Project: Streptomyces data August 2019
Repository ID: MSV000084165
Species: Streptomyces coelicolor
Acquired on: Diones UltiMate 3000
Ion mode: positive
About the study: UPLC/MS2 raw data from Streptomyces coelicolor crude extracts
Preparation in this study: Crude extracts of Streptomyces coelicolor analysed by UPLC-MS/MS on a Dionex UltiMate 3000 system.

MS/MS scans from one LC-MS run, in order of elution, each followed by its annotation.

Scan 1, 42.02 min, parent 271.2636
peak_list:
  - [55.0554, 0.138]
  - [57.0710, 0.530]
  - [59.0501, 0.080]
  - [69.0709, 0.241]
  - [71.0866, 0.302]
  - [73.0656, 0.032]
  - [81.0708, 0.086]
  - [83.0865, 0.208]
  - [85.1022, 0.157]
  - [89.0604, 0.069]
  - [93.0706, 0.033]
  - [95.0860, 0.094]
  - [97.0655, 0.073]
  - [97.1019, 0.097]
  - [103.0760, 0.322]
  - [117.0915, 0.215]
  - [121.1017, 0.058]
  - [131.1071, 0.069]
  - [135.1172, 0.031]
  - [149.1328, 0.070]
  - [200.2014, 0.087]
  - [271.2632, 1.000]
C17H35O2+; most likely C17H34O2 as [M+H]+. No structure assigned. Likely class: Fatty Acyls.
Peak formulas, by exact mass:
  55.0554 C4H7+
  57.0710 C4H9+
  59.0501 C3H7O+
  69.0709 C5H9+
  71.0866 C5H11+
  73.0656 C4H9O+
  81.0708 C6H9+
  83.0865 C6H11+
  85.1022 C6H13+
  93.0706 C7H9+
  95.0860 C7H11+
  97.0655 C6H9O+
  97.1019 C7H13+
  103.0760 C5H11O2+
  117.0915 C6H13O2+
  121.1017 C9H13+
  131.1071 C7H15O2+
  135.1172 C10H15+
  149.1328 C11H17+
  271.2632 C17H35O2+ precursor
Structure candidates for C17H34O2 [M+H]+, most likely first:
  Methyl hexadecanoate, CCCCCCCCCCCCCCCC(=O)OC 38%
  something else 62%

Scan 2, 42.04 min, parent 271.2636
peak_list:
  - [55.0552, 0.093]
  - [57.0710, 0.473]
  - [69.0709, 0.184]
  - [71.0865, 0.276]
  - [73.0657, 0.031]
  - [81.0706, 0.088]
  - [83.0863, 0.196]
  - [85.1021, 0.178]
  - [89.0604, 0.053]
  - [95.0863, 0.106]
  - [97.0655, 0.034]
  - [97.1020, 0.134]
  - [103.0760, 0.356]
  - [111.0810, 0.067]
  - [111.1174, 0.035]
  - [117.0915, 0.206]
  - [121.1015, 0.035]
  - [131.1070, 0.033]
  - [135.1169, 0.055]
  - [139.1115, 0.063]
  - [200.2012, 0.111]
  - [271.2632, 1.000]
C17H35O2+; most likely C17H34O2 as [M+H]+. No structure assigned. Likely class: Fatty Acyls.
Peak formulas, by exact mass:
  55.0552 C4H7+
  57.0710 C4H9+
  69.0709 C5H9+
  71.0865 C5H11+
  73.0657 C4H9O+
  81.0706 C6H9+
  83.0863 C6H11+
  85.1021 C6H13+
  95.0863 C7H11+
  97.0655 C6H9O+
  97.1020 C7H13+
  103.0760 C5H11O2+
  111.0810 C7H11O+
  111.1174 C8H15+
  117.0915 C6H13O2+
  121.1015 C9H13+
  131.1070 C7H15O2+
  135.1169 C10H15+
  139.1115 C9H15O+
  271.2632 C17H35O2+ precursor
Structure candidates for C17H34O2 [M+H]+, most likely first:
  Methyl hexadecanoate, CCCCCCCCCCCCCCCC(=O)OC 38%
  something else 62%

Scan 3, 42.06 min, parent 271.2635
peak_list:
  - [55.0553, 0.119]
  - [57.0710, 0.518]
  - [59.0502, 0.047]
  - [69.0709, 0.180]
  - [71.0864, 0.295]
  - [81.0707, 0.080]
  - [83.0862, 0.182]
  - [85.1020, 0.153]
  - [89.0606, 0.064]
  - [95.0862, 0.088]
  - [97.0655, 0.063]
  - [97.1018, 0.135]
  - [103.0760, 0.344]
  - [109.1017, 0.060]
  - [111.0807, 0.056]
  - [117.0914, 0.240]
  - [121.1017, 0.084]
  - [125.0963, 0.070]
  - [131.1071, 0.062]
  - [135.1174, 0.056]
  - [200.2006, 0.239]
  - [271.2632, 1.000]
C17H35O2+; most likely C17H34O2 as [M+H]+. No structure assigned. Likely class: Fatty Acyls.
Peak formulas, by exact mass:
  55.0553 C4H7+
  57.0710 C4H9+
  59.0502 C3H7O+
  69.0709 C5H9+
  71.0864 C5H11+
  81.0707 C6H9+
  83.0862 C6H11+
  85.1020 C6H13+
  95.0862 C7H11+
  97.0655 C6H9O+
  97.1018 C7H13+
  103.0760 C5H11O2+
  109.1017 C8H13+
  111.0807 C7H11O+
  117.0914 C6H13O2+
  121.1017 C9H13+
  125.0963 C8H13O+
  131.1071 C7H15O2+
  135.1174 C10H15+
  271.2632 C17H35O2+ precursor
Structure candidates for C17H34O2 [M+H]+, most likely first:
  Methyl hexadecanoate, CCCCCCCCCCCCCCCC(=O)OC 38%
  something else 62%

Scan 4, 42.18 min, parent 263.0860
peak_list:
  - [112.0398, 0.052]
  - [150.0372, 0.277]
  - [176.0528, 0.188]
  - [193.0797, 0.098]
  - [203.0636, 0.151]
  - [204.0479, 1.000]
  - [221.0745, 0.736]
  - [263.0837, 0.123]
Best ion formula, uncertain: C13H15N2O2S+.
Peak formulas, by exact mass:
  112.0398 C5H6NO2+
  150.0372 C8H8NS+
  176.0528 C10H10NS+ loss of C3H5NO2
  193.0797 C10H13N2S+ loss of C3H2O2
  203.0636 C11H11N2S+ loss of C2H4O2
  204.0479 C11H10NOS+ loss of C2H5NO
  221.0745 C11H13N2OS+ loss of C2H2O
  263.0837 C13H15N2O2S+ precursor

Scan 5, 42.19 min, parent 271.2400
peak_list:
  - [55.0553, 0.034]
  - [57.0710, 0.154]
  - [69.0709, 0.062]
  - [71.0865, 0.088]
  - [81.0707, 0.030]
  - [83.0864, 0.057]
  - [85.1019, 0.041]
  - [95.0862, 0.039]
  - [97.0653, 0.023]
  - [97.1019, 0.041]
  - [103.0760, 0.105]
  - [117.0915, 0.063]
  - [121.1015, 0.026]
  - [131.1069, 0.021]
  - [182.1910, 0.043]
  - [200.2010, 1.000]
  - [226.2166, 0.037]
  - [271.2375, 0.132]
Level 4: C15H30N2O2 | [M+H]+.
Peak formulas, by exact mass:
  57.0710 C4H9+
  69.0709 C5H9+
  71.0865 C5H11+
  83.0864 C6H11+
  85.1019 C6H13+
  97.1019 C7H13+
  103.0760 C5H11O2+
  117.0915 C6H13O2+
  182.1910 C12H24N+ loss of C3H7NO2
  200.2010 C12H26NO+ loss of C3H5NO
  271.2375 C15H31N2O2+ precursor

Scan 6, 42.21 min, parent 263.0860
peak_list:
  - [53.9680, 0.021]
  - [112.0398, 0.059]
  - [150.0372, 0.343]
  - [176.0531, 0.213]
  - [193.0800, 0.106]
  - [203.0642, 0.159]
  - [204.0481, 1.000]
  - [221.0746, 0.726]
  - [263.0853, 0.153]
Best ion formula, uncertain: C13H15N2O2S+.
Peak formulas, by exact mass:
  112.0398 C5H6NO2+
  150.0372 C8H8NS+
  176.0531 C10H10NS+ loss of C3H5NO2
  193.0800 C10H13N2S+ loss of C3H2O2
  203.0642 C11H11N2S+ loss of C2H4O2
  204.0481 C11H10NOS+ loss of C2H5NO
  221.0746 C11H13N2OS+ loss of C2H2O
  263.0853 C13H15N2O2S+ precursor

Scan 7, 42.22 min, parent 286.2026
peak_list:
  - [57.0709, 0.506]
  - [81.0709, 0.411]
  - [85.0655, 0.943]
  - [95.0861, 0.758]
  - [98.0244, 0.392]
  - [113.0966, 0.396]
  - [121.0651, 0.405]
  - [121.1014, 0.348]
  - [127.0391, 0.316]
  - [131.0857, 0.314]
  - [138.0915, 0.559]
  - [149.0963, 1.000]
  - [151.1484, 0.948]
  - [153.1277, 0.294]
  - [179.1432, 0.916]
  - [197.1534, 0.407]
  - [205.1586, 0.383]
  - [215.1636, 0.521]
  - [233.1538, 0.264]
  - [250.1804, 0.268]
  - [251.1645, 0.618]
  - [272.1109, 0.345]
Composition C15H28NO4+; not identified further.
Peak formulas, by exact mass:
  57.0709 C4H9+
  81.0709 C6H9+
  85.0655 C5H9O+
  95.0861 C7H11+
  98.0244 C4H4NO2+
  113.0966 C7H13O+
  121.0651 C8H9O+
  121.1014 C9H13+
  127.0391 C6H7O3+
  131.0857 C10H11+
  138.0915 C8H12NO+
  149.0963 C10H13O+
  151.1484 C11H19+
  153.1277 C10H17O+
  179.1432 C12H19O+
  197.1534 C12H21O2+ loss of C3H7NO2
  205.1586 C14H21O+ loss of CH7NO3
  215.1636 C12H23O3+ loss of C3H5NO
  233.1538 C15H21O2+ loss of 2 H2O + NH3
  250.1804 C15H24NO2+ loss of 2 H2O
  251.1645 C15H23O3+ loss of H2O + NH3

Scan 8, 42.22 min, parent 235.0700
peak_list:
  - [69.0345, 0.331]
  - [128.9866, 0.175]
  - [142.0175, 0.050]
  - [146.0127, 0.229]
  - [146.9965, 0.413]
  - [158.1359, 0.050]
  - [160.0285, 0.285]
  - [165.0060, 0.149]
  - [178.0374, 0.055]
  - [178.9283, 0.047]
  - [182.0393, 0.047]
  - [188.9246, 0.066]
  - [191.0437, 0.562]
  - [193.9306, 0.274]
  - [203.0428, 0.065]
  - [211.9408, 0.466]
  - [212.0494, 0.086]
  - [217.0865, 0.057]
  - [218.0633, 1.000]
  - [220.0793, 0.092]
Unassigned.

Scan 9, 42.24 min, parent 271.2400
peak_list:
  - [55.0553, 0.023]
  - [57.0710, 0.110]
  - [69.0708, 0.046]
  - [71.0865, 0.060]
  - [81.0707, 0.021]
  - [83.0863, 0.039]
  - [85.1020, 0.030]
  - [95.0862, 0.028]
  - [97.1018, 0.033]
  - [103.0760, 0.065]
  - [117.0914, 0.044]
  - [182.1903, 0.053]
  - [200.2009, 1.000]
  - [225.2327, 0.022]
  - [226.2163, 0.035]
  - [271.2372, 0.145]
Formula C15H30N2O2 ([M+H]+), rings plus double bonds: 2. No structure assigned.
Peak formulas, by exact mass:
  57.0710 C4H9+
  69.0708 C5H9+
  71.0865 C5H11+
  103.0760 C5H11O2+
  117.0914 C6H13O2+
  182.1903 C12H24N+ loss of C3H7NO2
  200.2009 C12H26NO+ loss of C3H5NO
  271.2372 C15H31N2O2+ precursor

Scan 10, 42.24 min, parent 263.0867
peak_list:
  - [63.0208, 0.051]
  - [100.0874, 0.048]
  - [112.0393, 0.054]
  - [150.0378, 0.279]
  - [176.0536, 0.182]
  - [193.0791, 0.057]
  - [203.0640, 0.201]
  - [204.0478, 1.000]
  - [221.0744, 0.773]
Best ion formula, uncertain: C13H15N2O2S+.
Peak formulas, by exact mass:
  112.0393 C5H6NO2+
  150.0378 C8H8NS+
  176.0536 C10H10NS+ loss of C3H5NO2
  193.0791 C10H13N2S+ loss of C3H2O2
  203.0640 C11H11N2S+ loss of C2H4O2
  204.0478 C11H10NOS+ loss of C2H5NO
  221.0744 C11H13N2OS+ loss of C2H2O

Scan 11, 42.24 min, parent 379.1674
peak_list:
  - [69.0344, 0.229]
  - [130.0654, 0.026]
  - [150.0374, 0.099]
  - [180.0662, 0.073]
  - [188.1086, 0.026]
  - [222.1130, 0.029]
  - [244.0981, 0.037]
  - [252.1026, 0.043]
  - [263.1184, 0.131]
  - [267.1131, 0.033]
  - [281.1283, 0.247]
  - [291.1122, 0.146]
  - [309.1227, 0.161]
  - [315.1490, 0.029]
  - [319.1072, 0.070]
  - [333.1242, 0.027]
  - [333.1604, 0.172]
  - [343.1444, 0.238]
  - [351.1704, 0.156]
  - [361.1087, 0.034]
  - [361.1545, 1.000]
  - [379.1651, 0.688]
C22H23N2O4+; most likely C22H22N2O4 as [M+H]+. No structure assigned.
Peak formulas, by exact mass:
  69.0344 C4H5O+
  180.0662 C9H10NO3+
  252.1026 C16H14NO2+
  263.1184 C17H15N2O+
  281.1283 C17H17N2O2+ loss of C5H6O2
  291.1122 C18H15N2O2+ loss of C4H8O2
  309.1227 C18H17N2O3+ loss of C4H6O
  319.1072 C19H15N2O3+ loss of C3H8O
  333.1604 C21H21N2O2+ loss of CH2O2
  343.1444 C22H19N2O2+ loss of 2 H2O
  351.1704 C21H23N2O3+ loss of CO
  361.1545 C22H21N2O3+ loss of H2O
  379.1651 C22H23N2O4+ precursor

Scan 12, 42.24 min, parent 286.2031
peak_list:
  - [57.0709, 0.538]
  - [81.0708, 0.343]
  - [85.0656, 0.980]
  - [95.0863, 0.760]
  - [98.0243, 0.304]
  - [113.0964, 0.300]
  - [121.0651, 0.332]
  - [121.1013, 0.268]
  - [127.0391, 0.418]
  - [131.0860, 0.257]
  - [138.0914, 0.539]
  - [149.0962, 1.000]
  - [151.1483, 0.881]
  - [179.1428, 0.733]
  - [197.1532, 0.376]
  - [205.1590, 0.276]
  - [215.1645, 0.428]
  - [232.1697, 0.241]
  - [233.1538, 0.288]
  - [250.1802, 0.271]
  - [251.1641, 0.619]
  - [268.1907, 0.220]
Composition C15H28NO4+; not identified further.
Peak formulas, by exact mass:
  57.0709 C4H9+
  81.0708 C6H9+
  85.0656 C5H9O+
  95.0863 C7H11+
  98.0243 C4H4NO2+
  113.0964 C7H13O+
  121.0651 C8H9O+
  121.1013 C9H13+
  127.0391 C6H7O3+
  131.0860 C10H11+
  138.0914 C8H12NO+
  149.0962 C10H13O+
  151.1483 C11H19+
  179.1428 C12H19O+
  197.1532 C12H21O2+ loss of C3H7NO2
  205.1590 C14H21O+ loss of CH7NO3
  215.1645 C12H23O3+ loss of C3H5NO
  232.1697 C15H22NO+ loss of 3 H2O
  233.1538 C15H21O2+ loss of 2 H2O + NH3
  250.1802 C15H24NO2+ loss of 2 H2O
  251.1641 C15H23O3+ loss of H2O + NH3
  268.1907 C15H26NO3+ loss of H2O

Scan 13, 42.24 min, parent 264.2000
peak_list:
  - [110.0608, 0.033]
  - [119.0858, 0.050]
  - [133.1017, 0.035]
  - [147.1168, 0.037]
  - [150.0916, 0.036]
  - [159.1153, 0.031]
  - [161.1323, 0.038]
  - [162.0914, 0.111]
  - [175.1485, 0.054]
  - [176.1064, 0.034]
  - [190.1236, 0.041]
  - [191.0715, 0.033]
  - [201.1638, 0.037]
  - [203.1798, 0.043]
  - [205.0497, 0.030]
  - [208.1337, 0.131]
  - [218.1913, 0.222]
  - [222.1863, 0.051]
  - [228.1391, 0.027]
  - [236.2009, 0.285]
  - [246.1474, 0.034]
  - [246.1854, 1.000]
Not annotated.

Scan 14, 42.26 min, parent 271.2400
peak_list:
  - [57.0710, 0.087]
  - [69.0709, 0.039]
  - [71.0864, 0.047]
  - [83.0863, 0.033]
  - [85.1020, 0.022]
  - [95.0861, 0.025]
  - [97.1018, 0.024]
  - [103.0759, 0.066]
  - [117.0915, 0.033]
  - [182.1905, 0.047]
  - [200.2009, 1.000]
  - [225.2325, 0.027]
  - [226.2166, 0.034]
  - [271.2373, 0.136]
C15H31N2O2+ fits the precursor and fragments; [M+H]+ of C15H30N2O2. Structure not assigned.
Peak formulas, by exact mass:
  57.0710 C4H9+
  71.0864 C5H11+
  103.0759 C5H11O2+
  182.1905 C12H24N+ loss of C3H7NO2
  200.2009 C12H26NO+ loss of C3H5NO
  271.2373 C15H31N2O2+ precursor

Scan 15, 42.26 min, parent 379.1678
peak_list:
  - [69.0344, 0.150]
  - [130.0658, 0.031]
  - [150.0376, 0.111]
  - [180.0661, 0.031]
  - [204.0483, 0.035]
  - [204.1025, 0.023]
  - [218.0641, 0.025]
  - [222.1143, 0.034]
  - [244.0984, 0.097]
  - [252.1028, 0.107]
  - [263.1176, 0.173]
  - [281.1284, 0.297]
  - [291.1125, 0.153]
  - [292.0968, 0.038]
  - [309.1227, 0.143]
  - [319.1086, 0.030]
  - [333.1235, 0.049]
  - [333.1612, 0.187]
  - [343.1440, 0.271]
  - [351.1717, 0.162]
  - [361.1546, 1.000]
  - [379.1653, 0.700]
C22H23N2O4+; most likely C22H22N2O4 as [M+H]+. No structure assigned.
Peak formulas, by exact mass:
  69.0344 C4H5O+
  244.0984 C14H14NO3+
  252.1028 C16H14NO2+
  263.1176 C17H15N2O+
  281.1284 C17H17N2O2+ loss of C5H6O2
  291.1125 C18H15N2O2+ loss of C4H8O2
  309.1227 C18H17N2O3+ loss of C4H6O
  333.1235 C20H17N2O3+ loss of C2H6O
  333.1612 C21H21N2O2+ loss of CH2O2
  343.1440 C22H19N2O2+ loss of 2 H2O
  351.1717 C21H23N2O3+ loss of CO
  361.1546 C22H21N2O3+ loss of H2O
  379.1653 C22H23N2O4+ precursor

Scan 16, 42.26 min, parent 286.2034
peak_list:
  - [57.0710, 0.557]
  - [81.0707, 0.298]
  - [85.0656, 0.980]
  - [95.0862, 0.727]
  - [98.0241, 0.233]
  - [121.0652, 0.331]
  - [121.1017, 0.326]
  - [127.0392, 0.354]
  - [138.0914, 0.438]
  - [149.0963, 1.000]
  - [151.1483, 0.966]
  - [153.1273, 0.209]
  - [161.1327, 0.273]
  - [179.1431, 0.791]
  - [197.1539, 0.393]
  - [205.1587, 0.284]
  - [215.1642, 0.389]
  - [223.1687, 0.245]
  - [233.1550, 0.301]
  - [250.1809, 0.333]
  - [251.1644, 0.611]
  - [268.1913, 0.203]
Composition C15H28NO4+; not identified further.
Peak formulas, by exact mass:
  57.0710 C4H9+
  81.0707 C6H9+
  85.0656 C5H9O+
  95.0862 C7H11+
  98.0241 C4H4NO2+
  121.0652 C8H9O+
  121.1017 C9H13+
  127.0392 C6H7O3+
  138.0914 C8H12NO+
  149.0963 C10H13O+
  151.1483 C11H19+
  153.1273 C10H17O+
  161.1327 C12H17+
  179.1431 C12H19O+
  197.1539 C12H21O2+ loss of C3H7NO2
  205.1587 C14H21O+ loss of CH7NO3
  215.1642 C12H23O3+ loss of C3H5NO
  223.1687 C14H23O2+ loss of CH5NO2
  233.1550 C15H21O2+ loss of 2 H2O + NH3
  250.1809 C15H24NO2+ loss of 2 H2O
  251.1644 C15H23O3+ loss of H2O + NH3
  268.1913 C15H26NO3+ loss of H2O

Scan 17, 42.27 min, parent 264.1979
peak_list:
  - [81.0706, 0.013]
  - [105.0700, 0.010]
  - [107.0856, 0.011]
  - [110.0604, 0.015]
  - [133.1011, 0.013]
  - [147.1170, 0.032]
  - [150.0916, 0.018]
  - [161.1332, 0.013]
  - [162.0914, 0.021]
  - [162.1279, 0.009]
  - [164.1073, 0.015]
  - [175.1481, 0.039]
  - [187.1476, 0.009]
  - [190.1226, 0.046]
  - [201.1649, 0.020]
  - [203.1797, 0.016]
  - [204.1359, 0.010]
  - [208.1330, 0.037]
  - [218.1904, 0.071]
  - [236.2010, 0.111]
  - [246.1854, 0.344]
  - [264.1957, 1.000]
C16H26NO2+; most likely C16H25NO2 as [M+H]+. No structure assigned.
Peak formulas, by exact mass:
  110.0604 C6H8NO+
  147.1170 C11H15+
  150.0916 C9H12NO+
  162.0914 C10H12NO+
  164.1073 C10H14NO+
  175.1481 C13H19+ loss of C3H7NO2
  190.1226 C12H16NO+ loss of C4H10O
  201.1649 C15H21+ loss of CH5NO2
  203.1797 C15H23+ loss of CH3NO2
  208.1330 C12H18NO2+ loss of C4H8
  218.1904 C15H24N+ loss of CH2O2
  236.2010 C15H26NO+ loss of CO
  246.1854 C16H24NO+ loss of H2O
  264.1957 C16H26NO2+ precursor

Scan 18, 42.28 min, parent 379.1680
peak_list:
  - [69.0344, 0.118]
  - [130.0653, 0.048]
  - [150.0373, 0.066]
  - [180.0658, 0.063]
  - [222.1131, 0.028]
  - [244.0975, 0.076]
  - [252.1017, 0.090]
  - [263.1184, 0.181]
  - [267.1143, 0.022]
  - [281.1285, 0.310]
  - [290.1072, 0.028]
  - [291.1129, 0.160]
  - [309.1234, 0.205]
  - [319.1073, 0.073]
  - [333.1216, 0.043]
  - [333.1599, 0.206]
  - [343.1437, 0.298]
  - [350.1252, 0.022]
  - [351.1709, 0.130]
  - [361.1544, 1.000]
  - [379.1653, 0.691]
C22H23N2O4+; most likely C22H22N2O4 as [M+H]+. No structure assigned.
Peak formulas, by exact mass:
  69.0344 C4H5O+
  130.0653 C9H8N+
  180.0658 C9H10NO3+
  244.0975 C14H14NO3+
  252.1017 C16H14NO2+
  263.1184 C17H15N2O+
  281.1285 C17H17N2O2+ loss of C5H6O2
  291.1129 C18H15N2O2+ loss of C4H8O2
  309.1234 C18H17N2O3+ loss of C4H6O
  319.1073 C19H15N2O3+ loss of C3H8O
  333.1599 C21H21N2O2+ loss of CH2O2
  343.1437 C22H19N2O2+ loss of 2 H2O
  351.1709 C21H23N2O3+ loss of CO
  361.1544 C22H21N2O3+ loss of H2O
  379.1653 C22H23N2O4+ precursor

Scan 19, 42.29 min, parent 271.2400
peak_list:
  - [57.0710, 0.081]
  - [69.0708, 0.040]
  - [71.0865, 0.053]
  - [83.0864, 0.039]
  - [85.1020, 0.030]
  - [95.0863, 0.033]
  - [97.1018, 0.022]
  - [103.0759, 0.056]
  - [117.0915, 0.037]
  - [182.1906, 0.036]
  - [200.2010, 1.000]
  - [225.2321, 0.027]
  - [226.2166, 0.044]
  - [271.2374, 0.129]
Formula only (level 4): C15H30N2O2, [M+H]+.
Peak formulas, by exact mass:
  57.0710 C4H9+
  71.0865 C5H11+
  103.0759 C5H11O2+
  200.2010 C12H26NO+ loss of C3H5NO
  226.2166 C14H28NO+ loss of CH3NO
  271.2374 C15H31N2O2+ precursor

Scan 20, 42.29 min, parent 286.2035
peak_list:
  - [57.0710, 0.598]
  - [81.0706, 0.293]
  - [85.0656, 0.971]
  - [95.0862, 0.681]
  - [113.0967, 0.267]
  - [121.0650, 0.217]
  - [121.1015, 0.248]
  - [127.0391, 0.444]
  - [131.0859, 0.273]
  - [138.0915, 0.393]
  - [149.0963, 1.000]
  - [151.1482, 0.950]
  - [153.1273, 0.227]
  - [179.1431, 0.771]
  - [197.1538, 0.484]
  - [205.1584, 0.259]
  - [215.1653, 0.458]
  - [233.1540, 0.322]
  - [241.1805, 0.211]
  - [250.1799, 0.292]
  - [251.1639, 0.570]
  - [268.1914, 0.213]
Composition C15H28NO4+; not identified further.
Peak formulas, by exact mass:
  57.0710 C4H9+
  81.0706 C6H9+
  85.0656 C5H9O+
  95.0862 C7H11+
  113.0967 C7H13O+
  121.0650 C8H9O+
  121.1015 C9H13+
  127.0391 C6H7O3+
  131.0859 C10H11+
  138.0915 C8H12NO+
  149.0963 C10H13O+
  151.1482 C11H19+
  153.1273 C10H17O+
  179.1431 C12H19O+
  197.1538 C12H21O2+ loss of C3H7NO2
  205.1584 C14H21O+ loss of CH7NO3
  215.1653 C12H23O3+ loss of C3H5NO
  233.1540 C15H21O2+ loss of 2 H2O + NH3
  241.1805 C14H25O3+ loss of CH3NO
  250.1799 C15H24NO2+ loss of 2 H2O
  251.1639 C15H23O3+ loss of H2O + NH3
  268.1914 C15H26NO3+ loss of H2O
